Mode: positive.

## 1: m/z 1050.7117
86.0655 10
199.1633 10
227.1600 25
229.1021 13
245.1721 11 C9H21N6O2+
342.1915 35
352.2396 16
370.2510 16 C24H34O3+•
455.2817 66
456.2836 11
465.3305 15
473.2929 11 C17H41N6O9+
483.3382 24
568.3690 23
578.4147 15
586.3795 11
596.4271 29
597.4318 10
681.4566 9
699.4669 99
700.4705 38
709.5118 14
824.5420 9
937.6245 19
938.6317 9
1022.7136 13 C53H96N7O12+ (CO lost)
1032.7048 14
1050.7109 100 C54H96N7O13+ precursor
ID: Formula C54H95N7O13 ([M+H]+), rings plus double bonds: 11. No structure assigned. RT = 382 s

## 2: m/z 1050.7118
86.0663 10
227.1598 28
229.1015 12 C18H13+
245.1747 13 C13H25O4+
342.1935 35
352.2397 22 C24H32O2+•
360.2042 8
370.2498 13 C22H32N3O2+
455.2815 53
456.2855 13
465.3286 22 C21H45N4O7+
483.3391 26 C21H47N4O8+
568.3689 22
578.4166 15
586.3803 13
596.4273 33
597.4244 11
681.4556 12
699.4661 100
700.4693 39
701.4683 11
709.5115 19
919.6130 9
937.6271 22 C53H85N4O10+ (CH11N3O3 lost)
938.6286 10
1032.7042 12
1033.6992 8
1050.7103 97 C54H96N7O13+ precursor
ID: Ion C54H96N7O13+; neutral C54H95N7O13, RDBE 11; structure open. RT = 384 s

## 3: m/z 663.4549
194.9860 5
283.2492 8
309.2629 2
311.2818 11
363.1670 2
383.1326 7
384.1397 2
439.1987 29
440.2024 8
441.2032 3
495.1994 3
495.2643 100 C30H40O4P+ (C12H24 lost)
496.2672 35
551.3257 60
552.3314 25
553.3370 4
607.3914 26 C38H56O4P+ (C4H8 lost)
608.3968 19 C38H57O4P+•
609.3947 3
661.4547 3
663.4549 11 C42H64O4P+ precursor
ID: [M+H]+, C42H63O4P, CC(C)(C)c1ccc(OP(=O)(Oc2ccc(C(C)(C)C)cc2C(C)(C)C)Oc2ccc(C(C)(C)C)cc2C(C)(C)C)c(C(C)(C)C)c1, Tris(2,4-di-tert-butylphenyl)phosphate [level 2]. Compound class: Organic acids and derivatives / Organic phosphoric acids and derivatives. RT = 438 s

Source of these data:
Source: Bacillus sp.
Instrument: impact HD
Extract: SPE HLB, 100% MeOH elution
Material: culture extract of skin isolate
Medium: TSB
Setting: human skin isolate
Title: Human Skin Microbiome Isolates
Tags: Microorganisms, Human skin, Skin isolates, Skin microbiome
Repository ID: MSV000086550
